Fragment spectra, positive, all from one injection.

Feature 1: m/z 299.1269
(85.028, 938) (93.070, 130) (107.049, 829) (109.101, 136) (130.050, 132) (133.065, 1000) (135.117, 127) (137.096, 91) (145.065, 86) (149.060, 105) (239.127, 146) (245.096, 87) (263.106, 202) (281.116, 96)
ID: Composition C18H19O4+; not identified further. (p = 1.00). Observed at 211 s.
Peaks: m/z 281.116 C18H17O3+ loss of H2O; m/z 263.106 C18H15O2+ loss of 2 H2O; m/z 245.096 C18H13O+ loss of 3 H2O; m/z 149.060 C9H9O2+; m/z 145.065 C10H9O+; m/z 137.096 C9H13O+; m/z 135.117 C10H15+; m/z 133.065 C9H9O+; m/z 109.101 C8H13+; m/z 107.049 C7H7O+; m/z 93.070 C7H9+; m/z 85.028 C4H5O2+

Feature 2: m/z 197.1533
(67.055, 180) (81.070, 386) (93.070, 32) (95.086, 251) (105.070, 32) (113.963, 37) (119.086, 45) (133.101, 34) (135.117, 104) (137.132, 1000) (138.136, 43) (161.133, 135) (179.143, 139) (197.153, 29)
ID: Composition C12H21O2+; not identified further. (p = 1.00). Observed at 220 s.
Peaks: m/z 197.153 C12H21O2+ precursor; m/z 179.143 C12H19O+ loss of H2O; m/z 161.133 C12H17+ loss of 2 H2O; m/z 137.132 C10H17+ loss of C2H4O2; m/z 135.117 C10H15+ loss of C2H6O2; m/z 119.086 C9H11+ loss of C3H10O2; m/z 95.086 C7H11+; m/z 81.070 C6H9+; m/z 67.055 C5H7+

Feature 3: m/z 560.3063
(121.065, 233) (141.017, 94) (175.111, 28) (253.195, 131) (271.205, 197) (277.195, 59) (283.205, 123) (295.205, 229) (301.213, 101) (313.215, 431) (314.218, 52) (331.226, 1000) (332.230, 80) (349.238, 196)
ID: Ion C27H46NO11+, likely [M+NH4]+ of C27H42O11; structure open. Likely class: Steroids and steroid derivatives. (p = 0.91). Observed at 216 s.
Peaks: m/z 349.238 C21H33O4+; m/z 331.226 C21H31O3+; m/z 295.205 C21H27O+; m/z 283.205 C20H27O+; m/z 277.195 C21H25+; m/z 271.205 C19H27O+; m/z 253.195 C19H25+; m/z 141.017 C6H5O4+; m/z 121.065 C8H9O+
Chance of each structure for C27H42O11 [M+NH4]+: CC12CCC(OC3OC(C(=O)O)C(O)C(O)C3O)CC1CCC1C2C(O)CC2(C)C1CCC2(O)C(=O)CO: 12%; Cortolone-3-glucuronide, CC12CC(OC3OC(C(=O)O)C(O)C(O)C3O)CCC1CCC1C2C(=O)CC2(C)C1CCC2(O)C(O)CO: 9%; something else: 79%

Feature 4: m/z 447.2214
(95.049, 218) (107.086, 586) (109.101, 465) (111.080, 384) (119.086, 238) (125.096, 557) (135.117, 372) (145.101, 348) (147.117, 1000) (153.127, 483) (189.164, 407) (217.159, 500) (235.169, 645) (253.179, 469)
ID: Composition C21H35O10+; not identified further. (p = 0.98). Observed at 213 s.
Peaks: m/z 253.179 C15H25O3+; m/z 235.169 C15H23O2+; m/z 217.159 C15H21O+; m/z 189.164 C14H21+; m/z 153.127 C10H17O+; m/z 147.117 C11H15+; m/z 145.101 C11H13+; m/z 135.117 C10H15+; m/z 125.096 C8H13O+; m/z 119.086 C9H11+; m/z 111.080 C7H11O+; m/z 109.101 C8H13+; m/z 107.086 C8H11+; m/z 95.049 C6H7O+

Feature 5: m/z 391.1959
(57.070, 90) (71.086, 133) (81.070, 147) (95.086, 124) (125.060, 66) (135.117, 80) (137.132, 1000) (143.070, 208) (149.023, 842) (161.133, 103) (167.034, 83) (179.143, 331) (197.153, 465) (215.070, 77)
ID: Ion C18H31O9+, likely [M+H]+ of C18H30O9; structure open. (p = 0.97). Observed at 221 s.
Peaks: m/z 215.070 C13H11O3+; m/z 197.153 C12H21O2+; m/z 179.143 C12H19O+; m/z 167.034 C8H7O4+; m/z 161.133 C12H17+; m/z 149.023 C8H5O3+; m/z 143.070 C7H11O3+; m/z 137.132 C10H17+; m/z 135.117 C10H15+; m/z 125.060 C7H9O2+; m/z 95.086 C7H11+; m/z 81.070 C6H9+; m/z 71.086 C5H11+; m/z 57.070 C4H9+

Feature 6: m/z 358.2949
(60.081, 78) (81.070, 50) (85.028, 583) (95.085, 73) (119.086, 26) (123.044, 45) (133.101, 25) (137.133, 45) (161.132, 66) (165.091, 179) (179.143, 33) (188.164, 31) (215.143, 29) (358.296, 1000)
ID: Composition C20H40NO4+; not identified further. Likely class: Fatty Acyls. (p = 0.97). Observed at 226 s.
Peaks: m/z 358.296 C20H40NO4+ precursor; m/z 188.164 C10H22NO2+; m/z 179.143 C12H19O+; m/z 165.091 C10H13O2+; m/z 161.132 C12H17+; m/z 137.133 C10H17+; m/z 133.101 C10H13+; m/z 123.044 C7H7O2+; m/z 119.086 C9H11+; m/z 95.085 C7H11+; m/z 85.028 C4H5O2+; m/z 81.070 C6H9+; m/z 60.081 C3H10N+

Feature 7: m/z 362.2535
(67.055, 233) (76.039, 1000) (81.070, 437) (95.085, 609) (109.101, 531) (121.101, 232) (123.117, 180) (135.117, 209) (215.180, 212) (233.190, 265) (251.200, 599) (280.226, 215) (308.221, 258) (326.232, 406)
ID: Ion C18H36NO6+, likely [M+H]+ of C18H35NO6; structure open. Likely class: Carboxylic acids and derivatives. (p = 0.99). Observed at 205 s.
Peaks: m/z 326.232 C18H32NO4+ loss of 2 H2O; m/z 308.221 C18H30NO3+ loss of 3 H2O; m/z 280.226 C17H30NO2+ loss of CH6O4; m/z 251.200 C16H27O2+; m/z 233.190 C16H25O+; m/z 215.180 C16H23+; m/z 135.117 C10H15+; m/z 123.117 C9H15+; m/z 121.101 C9H13+; m/z 109.101 C8H13+; m/z 95.085 C7H11+; m/z 81.070 C6H9+; m/z 76.039 C2H6NO2+; m/z 67.055 C5H7+
Chance of each structure for C18H35NO6 [M+H]+: O=C(O)CNC(=O)CCCCCCCC(O)C(O)CCCCCCO (in silico): 16%; something else: 84%

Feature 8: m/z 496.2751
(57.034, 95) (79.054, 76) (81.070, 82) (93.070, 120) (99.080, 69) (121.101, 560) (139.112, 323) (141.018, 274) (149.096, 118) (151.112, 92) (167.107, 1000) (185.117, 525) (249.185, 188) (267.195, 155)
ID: Ion C22H42NO11+, likely [M+NH4]+ of C22H38O11; structure open. (p = 0.98). Observed at 218 s.
Peaks: m/z 267.195 C16H27O3+; m/z 249.185 C16H25O2+; m/z 185.117 C10H17O3+; m/z 167.107 C10H15O2+; m/z 151.112 C10H15O+; m/z 149.096 C10H13O+; m/z 141.018 C6H5O4+; m/z 139.112 C9H15O+; m/z 121.101 C9H13+; m/z 99.080 C6H11O+; m/z 93.070 C7H9+; m/z 81.070 C6H9+; m/z 79.054 C6H7+; m/z 57.034 C3H5O+

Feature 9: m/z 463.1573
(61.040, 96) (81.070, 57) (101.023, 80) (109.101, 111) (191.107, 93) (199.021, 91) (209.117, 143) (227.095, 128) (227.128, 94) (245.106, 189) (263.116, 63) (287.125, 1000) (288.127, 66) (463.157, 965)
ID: Ion C21H28NaO10+, likely [M+Na]+ of C21H28O10; structure open. (p = 0.97). Observed at 209 s.
Peaks: m/z 463.157 C21H28NaO10+ precursor; m/z 287.125 C15H20NaO4+; m/z 227.128 C12H19O4+; m/z 209.117 C12H17O3+; m/z 199.021 C6H8NaO6+; m/z 191.107 C12H15O2+; m/z 109.101 C8H13+; m/z 101.023 C4H5O3+; m/z 81.070 C6H9+

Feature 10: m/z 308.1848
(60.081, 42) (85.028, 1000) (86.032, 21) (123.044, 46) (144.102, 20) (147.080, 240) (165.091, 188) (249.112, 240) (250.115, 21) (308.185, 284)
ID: Composition C17H26NO4+; not identified further. (p = 1.00). Observed at 219 s.
Peaks: m/z 308.185 C17H26NO4+ precursor; m/z 249.112 C14H17O4+ loss of C3H9N; m/z 165.091 C10H13O2+; m/z 147.080 C10H11O+; m/z 123.044 C7H7O2+; m/z 85.028 C4H5O2+; m/z 60.081 C3H10N+

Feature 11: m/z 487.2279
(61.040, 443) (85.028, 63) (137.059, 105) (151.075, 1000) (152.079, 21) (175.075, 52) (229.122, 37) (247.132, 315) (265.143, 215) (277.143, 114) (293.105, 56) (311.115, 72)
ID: No confident match or formula. Observed at 205 s.

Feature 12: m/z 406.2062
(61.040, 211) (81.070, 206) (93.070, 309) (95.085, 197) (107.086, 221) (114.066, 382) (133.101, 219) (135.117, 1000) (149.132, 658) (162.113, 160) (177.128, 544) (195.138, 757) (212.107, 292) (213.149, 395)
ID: Composition C18H32NO9+; not identified further. (p = 0.98). Observed at 215 s.
Peaks: m/z 213.149 C12H21O3+; m/z 212.107 C14H14NO+; m/z 195.138 C12H19O2+; m/z 177.128 C12H17O+; m/z 162.113 C7H16NO3+; m/z 149.132 C11H17+; m/z 135.117 C10H15+; m/z 133.101 C10H13+; m/z 107.086 C8H11+; m/z 95.085 C7H11+; m/z 93.070 C7H9+; m/z 81.070 C6H9+

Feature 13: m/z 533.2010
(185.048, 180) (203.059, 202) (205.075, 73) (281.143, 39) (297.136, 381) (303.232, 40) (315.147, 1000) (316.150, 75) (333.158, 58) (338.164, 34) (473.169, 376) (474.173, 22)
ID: No confident match or formula. Observed at 226 s.

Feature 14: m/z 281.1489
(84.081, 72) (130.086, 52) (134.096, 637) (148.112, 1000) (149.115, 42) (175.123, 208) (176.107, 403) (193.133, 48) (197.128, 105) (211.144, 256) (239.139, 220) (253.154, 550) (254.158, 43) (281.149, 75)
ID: Best ion formula, uncertain: C14H21N2O4+. (p = 0.83). Observed at 199 s.
Peaks: m/z 281.149 C14H21N2O4+ precursor; m/z 253.154 C13H21N2O3+ loss of CO; m/z 239.139 C12H19N2O3+ loss of C2H2O; m/z 211.144 C11H19N2O2+ loss of C3H2O2; m/z 197.128 C10H17N2O2+ loss of C4H4O2; m/z 193.133 C11H17N2O+ loss of C3H4O3; m/z 176.107 C11H14NO+; m/z 175.123 C11H15N2+; m/z 148.112 C10H14N+; m/z 134.096 C9H12N+; m/z 130.086 C6H12NO2+; m/z 84.081 C5H10N+

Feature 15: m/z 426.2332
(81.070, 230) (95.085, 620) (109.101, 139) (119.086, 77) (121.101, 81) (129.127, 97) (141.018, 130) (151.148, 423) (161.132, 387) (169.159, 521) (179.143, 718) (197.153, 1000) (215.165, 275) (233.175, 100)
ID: Ion C18H36NO10+, likely [M+NH4]+ of C18H32O10; structure open. Likely class: Fatty Acyls. (p = 0.98). Observed at 214 s.
Peaks: m/z 233.175 C12H25O4+; m/z 215.165 C12H23O3+; m/z 197.153 C12H21O2+; m/z 179.143 C12H19O+; m/z 169.159 C11H21O+; m/z 161.132 C12H17+; m/z 151.148 C11H19+; m/z 141.018 C6H5O4+; m/z 129.127 C8H17O+; m/z 121.101 C9H13+; m/z 119.086 C9H11+; m/z 109.101 C8H13+; m/z 95.085 C7H11+; m/z 81.070 C6H9+

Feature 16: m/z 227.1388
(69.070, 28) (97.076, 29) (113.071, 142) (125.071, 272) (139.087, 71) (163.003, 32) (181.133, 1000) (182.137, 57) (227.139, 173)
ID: Ion C11H19N2O3+, likely [M+H]+ of C11H18N2O3; structure open. (p = 0.91). Observed at 212 s.
Peaks: m/z 227.139 C11H19N2O3+ precursor; m/z 181.133 C10H17N2O+ loss of CH2O2; m/z 139.087 C7H11N2O+ loss of C4H8O2; m/z 125.071 C6H9N2O+; m/z 113.071 C5H9N2O+

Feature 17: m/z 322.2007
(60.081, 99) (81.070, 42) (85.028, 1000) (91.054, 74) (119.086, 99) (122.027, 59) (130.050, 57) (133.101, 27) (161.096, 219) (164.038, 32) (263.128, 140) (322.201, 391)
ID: Composition C18H28NO4+; not identified further. Likely class: Fatty Acyls. (p = 1.00). Observed at 217 s.
Peaks: m/z 322.201 C18H28NO4+ precursor; m/z 263.128 C15H19O4+ loss of C3H9N; m/z 161.096 C11H13O+; m/z 130.050 C5H8NO3+; m/z 119.086 C9H11+; m/z 91.054 C7H7+; m/z 85.028 C4H5O2+; m/z 81.070 C6H9+; m/z 60.081 C3H10N+

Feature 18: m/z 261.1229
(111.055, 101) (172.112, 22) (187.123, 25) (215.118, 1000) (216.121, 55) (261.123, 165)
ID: Ion C14H17N2O3+, likely [M+H]+ of C14H16N2O3; structure open. (p = 0.82). Observed at 221 s.
Peaks: m/z 261.123 C14H17N2O3+ precursor; m/z 215.118 C13H15N2O+ loss of CH2O2; m/z 111.055 C5H7N2O+
Chance of each structure for C14H16N2O3 [M+H]+: O=C(NC(Cc1ccccc1)C(=O)O)C1=NCCC1 (in silico): 7%; C#CCNCC(=O)NC(Cc1ccccc1)C(=O)O: 7%; something else: 86%

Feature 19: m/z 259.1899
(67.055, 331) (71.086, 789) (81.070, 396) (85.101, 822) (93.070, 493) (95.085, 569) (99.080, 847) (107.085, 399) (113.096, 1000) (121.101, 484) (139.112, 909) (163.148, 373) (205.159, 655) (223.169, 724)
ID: Level 4: C14H26O4 | [M+H]+. Observed at 226 s.
Peaks: m/z 223.169 C14H23O2+ loss of 2 H2O; m/z 205.159 C14H21O+ loss of 3 H2O; m/z 163.148 C12H19+ loss of C2H8O4; m/z 139.112 C9H15O+; m/z 121.101 C9H13+; m/z 113.096 C7H13O+; m/z 107.085 C8H11+; m/z 99.080 C6H11O+; m/z 95.085 C7H11+; m/z 93.070 C7H9+; m/z 85.101 C6H13+; m/z 81.070 C6H9+; m/z 71.086 C5H11+; m/z 67.055 C5H7+

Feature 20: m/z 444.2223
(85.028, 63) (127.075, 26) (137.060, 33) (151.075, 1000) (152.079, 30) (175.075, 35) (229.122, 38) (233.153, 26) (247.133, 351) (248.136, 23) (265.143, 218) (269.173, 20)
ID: Ion C21H34NO9+, likely [M+NH4]+ of C21H30O9; structure open. (p = 0.99). Observed at 204 s.
Peaks: m/z 265.143 C15H21O4+; m/z 247.133 C15H19O3+; m/z 151.075 C9H11O2+; m/z 85.028 C4H5O2+
Chance of each structure for C21H30O9 [M+NH4]+: gamma-CEHC Glc, Cc1c(OC2OC(CO)C(O)C(O)C2O)cc2c(c1C)OC(C)(CCC(=O)O)CC2: 37%; something else: 63%

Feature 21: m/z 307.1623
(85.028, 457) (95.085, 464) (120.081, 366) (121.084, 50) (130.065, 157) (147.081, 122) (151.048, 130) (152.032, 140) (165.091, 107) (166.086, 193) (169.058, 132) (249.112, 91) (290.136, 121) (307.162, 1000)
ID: Ion C14H24N2NaO4+, likely [M+Na]+ of C14H24N2O4; structure open. Likely class: Carboxylic acids and derivatives. (p = 0.91). Observed at 227 s.
Peaks: m/z 307.162 C14H24N2NaO4+ precursor; m/z 290.136 C14H21NNaO4+ loss of NH3; m/z 169.058 C5H10N2NaO3+; m/z 166.086 C9H12NO2+; m/z 165.091 C10H13O2+; m/z 152.032 C5H7NNaO3+; m/z 151.048 C5H8N2NaO2+; m/z 147.081 C10H11O+; m/z 130.065 C9H8N+; m/z 120.081 C8H10N+; m/z 95.085 C7H11+; m/z 85.028 C4H5O2+

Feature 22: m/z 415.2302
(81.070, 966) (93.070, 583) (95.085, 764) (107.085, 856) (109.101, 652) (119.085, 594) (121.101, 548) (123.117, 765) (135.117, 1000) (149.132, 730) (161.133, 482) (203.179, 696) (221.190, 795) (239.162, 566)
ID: Composition C21H35O8+; not identified further. (p = 0.99). Observed at 223 s.
Peaks: m/z 221.190 C15H25O+; m/z 203.179 C15H23+; m/z 161.133 C12H17+; m/z 149.132 C11H17+; m/z 135.117 C10H15+; m/z 123.117 C9H15+; m/z 121.101 C9H13+; m/z 119.085 C9H11+; m/z 109.101 C8H13+; m/z 107.085 C8H11+; m/z 95.085 C7H11+; m/z 93.070 C7H9+; m/z 81.070 C6H9+

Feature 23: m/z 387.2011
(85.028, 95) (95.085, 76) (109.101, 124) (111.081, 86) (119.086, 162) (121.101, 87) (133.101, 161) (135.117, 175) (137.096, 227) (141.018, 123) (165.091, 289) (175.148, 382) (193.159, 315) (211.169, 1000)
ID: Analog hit: 2-Cyclohexen-1-one, 3-[3-(beta-D-glucopyranosyloxy)butyl]-2,4,4-trimethyl- | CC(CC=C1C(C)C(=O)CCC1(C)C)OC1OC(CO)C(O)C(O)C1O | [M+H]+ | delta +13.9793 | +O -H2. So [M+H]+ of C19H30O8. Reads as CH2 oxidized to a carbonyl. Treat the relationship as a lead only. Observed at 206 s.
Peaks: m/z 211.169 C13H23O2+; m/z 193.159 C13H21O+; m/z 175.148 C13H19+; m/z 165.091 C10H13O2+; m/z 141.018 C6H5O4+; m/z 137.096 C9H13O+; m/z 135.117 C10H15+; m/z 133.101 C10H13+; m/z 121.101 C9H13+; m/z 119.086 C9H11+; m/z 111.081 C7H11O+; m/z 109.101 C8H13+; m/z 95.085 C7H11+; m/z 85.028 C4H5O2+

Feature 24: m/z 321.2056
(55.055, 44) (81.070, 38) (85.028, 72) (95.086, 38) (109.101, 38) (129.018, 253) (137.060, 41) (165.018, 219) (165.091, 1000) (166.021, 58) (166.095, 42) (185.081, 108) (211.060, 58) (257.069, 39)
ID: Formula C19H28O4, ion [M+H]+. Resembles 5'-Carboxy-alpha-chromanol (c1(C)c(C)c(O)c(C)c2c1OC(C)(CCCC(C)C(=O)O)CC2) but not peak for peak; possibly an isomer. Class: Benzopyrans. Observed at 207 s.
Peaks: m/z 165.091 C10H13O2+; m/z 109.101 C8H13+; m/z 95.086 C7H11+; m/z 81.070 C6H9+; m/z 55.055 C4H7+

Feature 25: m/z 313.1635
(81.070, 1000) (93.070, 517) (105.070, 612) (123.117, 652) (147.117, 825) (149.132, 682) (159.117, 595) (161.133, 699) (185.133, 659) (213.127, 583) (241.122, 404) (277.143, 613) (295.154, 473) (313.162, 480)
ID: Formula only (level 4): ion C16H25O6+; adduct uncertain. Observed at 206 s.
Peaks: m/z 313.162 C16H25O6+ precursor; m/z 295.154 C16H23O5+ loss of H2O; m/z 277.143 C16H21O4+ loss of 2 H2O; m/z 241.122 C16H17O2+ loss of H8O4; m/z 213.127 C15H17O+; m/z 185.133 C14H17+; m/z 161.133 C12H17+; m/z 159.117 C12H15+; m/z 149.132 C11H17+; m/z 147.117 C11H15+; m/z 123.117 C9H15+; m/z 105.070 C8H9+; m/z 93.070 C7H9+; m/z 81.070 C6H9+

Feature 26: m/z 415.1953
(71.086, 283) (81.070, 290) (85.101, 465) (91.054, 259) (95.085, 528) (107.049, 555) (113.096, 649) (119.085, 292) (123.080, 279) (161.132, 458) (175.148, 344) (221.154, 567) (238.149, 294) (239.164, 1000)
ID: Composition C20H31O9+; not identified further. (p = 1.00). Observed at 220 s.
Peaks: m/z 239.164 C14H23O3+; m/z 221.154 C14H21O2+; m/z 175.148 C13H19+; m/z 161.132 C12H17+; m/z 123.080 C8H11O+; m/z 119.085 C9H11+; m/z 113.096 C7H13O+; m/z 107.049 C7H7O+; m/z 95.085 C7H11+; m/z 91.054 C7H7+; m/z 85.101 C6H13+; m/z 81.070 C6H9+; m/z 71.086 C5H11+

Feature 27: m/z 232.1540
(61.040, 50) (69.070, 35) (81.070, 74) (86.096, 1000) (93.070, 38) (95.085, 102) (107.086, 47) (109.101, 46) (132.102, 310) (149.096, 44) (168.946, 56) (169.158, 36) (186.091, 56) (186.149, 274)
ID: Composition C11H22NO4+; not identified further. Likely class: Carboxylic acids and derivatives. (p = 1.00). Observed at 215 s.
Peaks: m/z 186.149 C10H20NO2+ loss of CH2O2; m/z 149.096 C10H13O+ loss of CH9NO3; m/z 132.102 C6H14NO2+; m/z 109.101 C8H13+; m/z 107.086 C8H11+; m/z 95.085 C7H11+; m/z 86.096 C5H12N+; m/z 81.070 C6H9+

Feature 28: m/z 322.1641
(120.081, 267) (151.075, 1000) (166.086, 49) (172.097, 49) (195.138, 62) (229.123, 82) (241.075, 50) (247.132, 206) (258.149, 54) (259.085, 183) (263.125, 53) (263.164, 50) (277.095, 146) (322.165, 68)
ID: Ion C17H24NO5+, likely [M+H]+ of C17H23NO5; structure open. Likely class: Carboxylic acids and derivatives. (p = 0.95). Observed at 223 s.
Peaks: m/z 322.165 C17H24NO5+ precursor; m/z 263.164 C16H23O3+ loss of CHNO2; m/z 258.149 C16H20NO2+ loss of CH2O2 + H2O; m/z 247.132 C15H19O3+ loss of C2H5NO2; m/z 229.123 C15H17O2+ loss of C2H7NO3; m/z 195.138 C12H19O2+; m/z 172.097 C8H14NO3+; m/z 166.086 C9H12NO2+; m/z 151.075 C9H11O2+; m/z 120.081 C8H10N+
Chance of each structure for C17H23NO5 [M+H]+: Cc1c(O)cc2c(c1C)OC(C)(CCC(=O)NCC(=O)O)CC2 (in silico): 18%; something else: 82%

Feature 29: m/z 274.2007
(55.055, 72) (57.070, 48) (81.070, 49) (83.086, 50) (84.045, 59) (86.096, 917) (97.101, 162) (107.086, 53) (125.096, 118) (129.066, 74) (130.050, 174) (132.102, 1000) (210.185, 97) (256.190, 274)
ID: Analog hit: 3-hydroxylauroyl leucine | CCCCCCCCCC(O)CC(=O)NC(CC(C)C)C(=O)O | [M+H]+ | delta -56.0626 | -C4H8. So [M+H]+ of C14H27NO4. Probably C4H8 fewer (shorter chain); the site is not known. The formula is firmer than the structure. Observed at 216 s.
Peaks: m/z 256.190 C14H26NO3+ loss of H2O; m/z 210.185 C13H24NO+ loss of CH2O2 + H2O; m/z 132.102 C6H14NO2+; m/z 125.096 C8H13O+; m/z 107.086 C8H11+; m/z 97.101 C7H13+; m/z 86.096 C5H12N+; m/z 83.086 C6H11+; m/z 81.070 C6H9+; m/z 57.070 C4H9+; m/z 55.055 C4H7+

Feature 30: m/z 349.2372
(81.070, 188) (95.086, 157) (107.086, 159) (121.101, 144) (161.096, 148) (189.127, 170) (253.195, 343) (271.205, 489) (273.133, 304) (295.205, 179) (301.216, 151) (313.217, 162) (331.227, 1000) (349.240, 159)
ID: Composition C21H33O4+; not identified further. Likely class: Steroids and steroid derivatives. (p = 1.00). Observed at 217 s.
Peaks: m/z 349.240 C21H33O4+ precursor; m/z 331.227 C21H31O3+ loss of H2O; m/z 313.217 C21H29O2+ loss of 2 H2O; m/z 301.216 C20H29O2+ loss of CH4O2; m/z 295.205 C21H27O+ loss of 3 H2O; m/z 271.205 C19H27O+ loss of C2H6O3; m/z 253.195 C19H25+ loss of C2H8O4; m/z 189.127 C13H17O+; m/z 161.096 C11H13O+; m/z 121.101 C9H13+; m/z 107.086 C8H11+; m/z 95.086 C7H11+; m/z 81.070 C6H9+

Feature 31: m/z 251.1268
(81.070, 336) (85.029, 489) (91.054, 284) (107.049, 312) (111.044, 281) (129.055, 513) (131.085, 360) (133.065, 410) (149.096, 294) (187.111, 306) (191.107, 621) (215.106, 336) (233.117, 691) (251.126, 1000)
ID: Not annotated. Observed at 226 s.

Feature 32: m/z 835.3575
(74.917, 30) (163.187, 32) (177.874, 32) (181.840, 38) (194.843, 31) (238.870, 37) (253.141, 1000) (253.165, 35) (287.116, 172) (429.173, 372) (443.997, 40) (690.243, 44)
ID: Not annotated. Observed at 200 s.

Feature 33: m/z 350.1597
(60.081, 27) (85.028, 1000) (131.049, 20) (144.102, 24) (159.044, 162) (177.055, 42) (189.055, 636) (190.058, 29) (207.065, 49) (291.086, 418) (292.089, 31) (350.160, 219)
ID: Composition C18H24NO6+; not identified further. (p = 0.92). Observed at 201 s.
Peaks: m/z 350.160 C18H24NO6+ precursor; m/z 291.086 C15H15O6+ loss of C3H9N; m/z 207.065 C11H11O4+; m/z 189.055 C11H9O3+; m/z 177.055 C10H9O3+; m/z 159.044 C10H7O2+; m/z 85.028 C4H5O2+

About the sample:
Species: Homo sapiens
MS platform: Q Exactive
Method: C18 RP-UHPLC, positive mode, Q Exactive
Material: urine
Dataset: IIN - Seed Urine Data
